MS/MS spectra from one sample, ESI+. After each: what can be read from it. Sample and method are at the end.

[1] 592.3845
• 122.096 / 288
• 140.107 / 9999 [C8H14NO+]
• 141.110 / 663
• 222.185 / 223
• 514.353 / 225
• 532.363 / 547 [C31H50NO6+]
• 574.374 / 1127 [C33H52NO7+]
• 575.377 / 358
• 592.384 / 2873 [C33H54NO8+ precursor]
Assignment: The ion is C33H54NO8+. Retention time: 9.9 min.

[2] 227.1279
• 93.070 / 215
• 95.049 / 304
• 97.065 / 428 [C6H9O+]
• 99.044 / 361
• 100.112 / 1022
• 107.085 / 578 [C8H11+]
• 109.065 / 1972 [C7H9O+]
• 111.044 / 727 [C6H7O2+]
• 113.059 / 1252 [C6H9O2+]
• 119.086 / 394
• 121.101 / 2788 [C9H13+]
• 123.080 / 9999 [C8H11O+]
• 135.080 / 1506 [C9H11O+]
• 135.117 / 290
• 139.112 / 547 [C9H15O+]
• 141.091 / 276
• 145.101 / 835 [C11H13+]
• 149.096 / 3650 [C10H13O+]
• 153.054 / 204
• 153.091 / 207
• 157.101 / 210
• 163.112 / 2230 [C11H15O+]
• 167.107 / 429 [C10H15O2+]
• 169.086 / 2978 [C9H13O3+]
• 171.116 / 361
• 173.095 / 622 [C12H13O+]
• 181.100 / 219
• 181.122 / 507 [C11H17O2+]
• 185.096 / 233
• 191.107 / 2170 [C12H15O2+]
• 199.112 / 525
• 209.117 / 1192 [C12H17O3+]
• 209.165 / 277
• 212.119 / 220
Assignment: The ion is C12H19O4+. Retention time: 9.6 min.

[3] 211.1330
• 69.070 / 504 [C5H9+]
• 85.028 / 707 [C4H5O2+]
• 93.070 / 480 [C7H9+]
• 95.085 / 938 [C7H11+]
• 97.064 / 494 [C6H9O+]
• 99.044 / 1018 [C5H7O2+]
• 107.085 / 1901 [C8H11+]
• 109.065 / 1057 [C7H9O+]
• 109.101 / 1449 [C8H13+]
• 111.080 / 2349 [C7H11O+]
• 113.060 / 569 [C6H9O2+]
• 119.086 / 1065 [C9H11+]
• 121.101 / 619 [C9H13+]
• 123.080 / 1695 [C8H11O+]
• 123.117 / 2171 [C9H15+]
• 125.096 / 1075 [C8H13O+]
• 133.101 / 923 [C10H13+]
• 135.080 / 1088 [C9H11O+]
• 137.060 / 513 [C8H9O2+]
• 137.096 / 1724 [C9H13O+]
• 147.117 / 2905 [C11H15+]
• 151.076 / 826 [C9H11O2+]
• 151.112 / 9999 [C10H15O+]
• 153.091 / 1323 [C9H13O2+]
• 155.086 / 706
• 165.091 / 4751 [C10H13O2+]
• 165.127 / 3625 [C11H17O+]
• 169.086 / 530 [C9H13O3+]
• 169.101 / 483
• 169.122 / 1040 [C10H17O2+]
• 175.111 / 1639 [C12H15O+]
• 183.117 / 976
• 193.086 / 647
• 193.122 / 4446 [C12H17O2+]
• 196.088 / 542
• 211.133 / 3510 [C12H19O3+ precursor]
Assignment: C12H19O3+; most likely C12H18O3 as [M+H]+. No structure assigned. Retention time: 9.7 min.

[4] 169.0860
• 79.054 / 327
• 81.070 / 2927 [C6H9+]
• 83.085 / 675 [C6H11+]
• 85.028 / 2446 [C4H5O2+]
• 99.080 / 211
• 109.065 / 9999 [C7H9O+]
• 109.101 / 468
• 111.044 / 1321 [C6H7O2+]
• 111.080 / 786 [C7H11O+]
• 123.080 / 5136 [C8H11O+]
• 127.075 / 565 [C7H11O2+]
• 141.091 / 523 [C8H13O2+]
• 151.112 / 401
• 169.086 / 1415 [C9H13O3+ precursor]
Assignment: The ion is C9H13O3+. Possibly an in-source product of scan 2. Retention time: 9.7 min.

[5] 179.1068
• 69.034 / 212 [C4H5O+]
• 79.055 / 114
• 81.070 / 474 [C6H9+]
• 83.050 / 165
• 91.054 / 512 [C7H7+]
• 93.070 / 455 [C7H9+]
• 95.049 / 223 [C6H7O+]
• 95.085 / 561 [C7H11+]
• 105.070 / 1510 [C8H9+]
• 107.085 / 560 [C8H11+]
• 109.065 / 1410 [C7H9O+]
• 109.101 / 580 [C8H13+]
• 119.085 / 818 [C9H11+]
• 121.065 / 841 [C8H9O+]
• 121.101 / 231 [C9H13+]
• 123.044 / 339 [C7H7O2+]
• 123.080 / 994 [C8H11O+]
• 123.117 / 1744 [C9H15+]
• 128.063 / 135
• 131.086 / 296 [C10H11+]
• 133.065 / 199 [C9H9O+]
• 133.101 / 4816 [C10H13+]
• 135.081 / 139
• 135.117 / 148
• 136.088 / 300
• 137.060 / 2032 [C8H9O2+]
• 137.096 / 3755 [C9H13O+]
• 139.076 / 474 [C8H11O2+]
• 143.085 / 412 [C11H11+]
• 146.073 / 467
• 151.076 / 548 [C9H11O2+]
• 151.112 / 1654 [C10H15O+]
• 161.060 / 187
• 161.096 / 4416 [C11H13O+]
• 161.133 / 175
• 179.106 / 9999 [C11H15O2+ precursor]
Assignment: C11H15O2+; most likely C11H14O2 as [M+H]+. No structure assigned. Likely class: Organooxygen compounds. Retention time: 9.7 min.
Ranked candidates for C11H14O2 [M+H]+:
- 0.16 3-acetyl-2,4,4-trimethylcyclohexa-2,5-dien-1-one, CC(=O)C1=C(C)C(=O)C=CC1(C)C
- 0.10 2,6-dimethyl-6-(2-oxopropyl)cyclohexa-2,4-dien-1-one, CC(=O)CC1(C)C=CC=C(C)C1=O
- 0.07 5-acetyl-4,6,6-trimethylcyclohexa-2,4-dien-1-one, CC(=O)C1=C(C)C=CC(=O)C1(C)C
- 0.67 something else

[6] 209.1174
• 67.054 / 535 [C5H7+]
• 83.049 / 762 [C5H7O+]
• 85.064 / 424 [C5H9O+]
• 93.070 / 557 [C7H9+]
• 95.049 / 2610 [C6H7O+]
• 95.085 / 604 [C7H11+]
• 97.065 / 2167 [C6H9O+]
• 107.085 / 1098 [C8H11+]
• 109.065 / 786 [C7H9O+]
• 109.101 / 430 [C8H13+]
• 111.044 / 1460 [C6H7O2+]
• 113.060 / 9999 [C6H9O2+]
• 121.101 / 4799 [C9H13+]
• 123.080 / 1317 [C8H11O+]
• 125.060 / 2186 [C7H9O2+]
• 125.096 / 772 [C8H13O+]
• 135.080 / 1081 [C9H11O+]
• 135.117 / 931 [C10H15+]
• 137.096 / 602 [C9H13O+]
• 139.111 / 645 [C9H15O+]
• 145.101 / 1305 [C11H13+]
• 149.096 / 6000 [C10H13O+]
• 149.132 / 1673
• 151.075 / 2052 [C9H11O2+]
• 151.112 / 1594 [C10H15O+]
• 153.054 / 1214 [C8H9O3+]
• 163.112 / 4558 [C11H15O+]
• 167.107 / 1771 [C10H15O2+]
• 167.143 / 422
• 173.096 / 810 [C12H13O+]
• 173.133 / 674
• 181.100 / 501
• 191.106 / 3198 [C12H15O2+]
• 191.143 / 1323
• 194.109 / 489
• 209.118 / 5546 [C12H17O3+ precursor]
Assignment: The ion is C12H17O3+. Retention time: 9.8 min.

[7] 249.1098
• 111.005 / 236
• 161.094 / 1793 [C9H14NaO+]
• 191.068 / 9999 [C9H12NaO3+]
• 192.071 / 286
• 203.104 / 2141 [C11H16NaO2+]
• 231.099 / 603 [C12H16NaO3+]
• 249.110 / 2624 [C12H18NaO4+ precursor]
Assignment: C12H18NaO4+; most likely C12H18O4 as [M+Na]+. No structure assigned. Retention time: 9.7 min.

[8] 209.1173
• 67.054 / 508 [C5H7+]
• 83.049 / 1185 [C5H7O+]
• 85.064 / 455 [C5H9O+]
• 93.070 / 659 [C7H9+]
• 95.049 / 2614 [C6H7O+]
• 95.085 / 703 [C7H11+]
• 97.064 / 2193 [C6H9O+]
• 107.085 / 1463 [C8H11+]
• 109.064 / 1063 [C7H9O+]
• 109.101 / 801 [C8H13+]
• 111.044 / 1160 [C6H7O2+]
• 113.059 / 9999 [C6H9O2+]
• 121.101 / 5444 [C9H13+]
• 123.080 / 1171 [C8H11O+]
• 125.059 / 4956 [C7H9O2+]
• 125.096 / 1008 [C8H13O+]
• 131.085 / 558 [C10H11+]
• 133.101 / 459 [C10H13+]
• 135.080 / 858 [C9H11O+]
• 135.117 / 1000 [C10H15+]
• 139.112 / 572 [C9H15O+]
• 145.101 / 1759 [C11H13+]
• 149.096 / 6747 [C10H13O+]
• 149.132 / 2583
• 151.075 / 2429 [C9H11O2+]
• 151.112 / 2683 [C10H15O+]
• 153.054 / 1800 [C8H9O3+]
• 153.091 / 593 [C9H13O2+]
• 163.112 / 4751 [C11H15O+]
• 167.106 / 1722 [C10H15O2+]
• 167.143 / 774
• 173.096 / 729 [C12H13O+]
• 173.133 / 904
• 191.106 / 3598 [C12H15O2+]
• 191.143 / 1914
• 209.117 / 5419 [C12H17O3+ precursor]
Assignment: The ion is C12H17O3+. Retention time: 9.8 min.

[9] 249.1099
• 111.005 / 217
• 161.094 / 1816 [C9H14NaO+]
• 191.068 / 9999 [C9H12NaO3+]
• 192.071 / 269
• 203.104 / 2007 [C11H16NaO2+]
• 231.099 / 652 [C12H16NaO3+]
• 249.110 / 2544 [C12H18NaO4+ precursor]
Assignment: C12H18NaO4+; most likely C12H18O4 as [M+Na]+. No structure assigned. Retention time: 9.7 min.

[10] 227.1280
• 95.048 / 263
• 95.085 / 233
• 97.065 / 529 [C6H9O+]
• 100.112 / 960
• 107.085 / 528 [C8H11+]
• 109.065 / 2018 [C7H9O+]
• 111.044 / 732 [C6H7O2+]
• 113.060 / 1136 [C6H9O2+]
• 119.085 / 368
• 121.101 / 3022 [C9H13+]
• 123.080 / 9999 [C8H11O+]
• 125.096 / 208
• 135.080 / 1498 [C9H11O+]
• 139.112 / 655 [C9H15O+]
• 141.091 / 285
• 145.101 / 783 [C11H13+]
• 147.116 / 203
• 149.096 / 3872 [C10H13O+]
• 151.075 / 206
• 157.100 / 248
• 163.111 / 1993 [C11H15O+]
• 167.107 / 364
• 169.086 / 2614 [C9H13O3+]
• 171.116 / 298
• 173.096 / 490 [C12H13O+]
• 181.100 / 206
• 181.123 / 336
• 185.096 / 214
• 191.106 / 1781 [C12H15O2+]
• 199.111 / 319
• 209.117 / 1089 [C12H17O3+]
• 227.127 / 502 [C12H19O4+ precursor]
Assignment: The ion is C12H19O4+. Retention time: 9.6 min.

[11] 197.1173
• 57.070 / 367
• 95.049 / 1035 [C6H7O+]
• 123.044 / 376
• 141.055 / 9999 [C7H9O3+]
• 197.117 / 1723 [C11H17O3+ precursor]
Assignment: The ion is C11H17O3+. Retention time: 9.9 min.

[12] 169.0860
• 79.054 / 351
• 81.070 / 2768 [C6H9+]
• 85.028 / 646 [C4H5O2+]
• 99.080 / 238
• 109.065 / 9999 [C7H9O+]
• 111.044 / 1252 [C6H7O2+]
• 111.080 / 236
• 123.080 / 5239 [C8H11O+]
• 127.075 / 561 [C7H11O2+]
• 141.091 / 585 [C8H13O2+]
• 169.086 / 1205 [C9H13O3+ precursor]
Assignment: The ion is C9H13O3+. Retention time: 9.7 min.

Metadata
Mass spectrometer: LTQ Orbitrap Elite
Study design: Non-targeted LC-MS/MS of the exometabolome of an Ostreopsis dinoflagellate culture. Supernatant was extracted on PPL cartridges at pH 2 and pH 8 and compared with blanks and a palytoxin standard.
Run type: blank
Study: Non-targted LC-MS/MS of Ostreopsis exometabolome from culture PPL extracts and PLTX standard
Keywords: Ostreopsis, DOM, exometabolome
Repository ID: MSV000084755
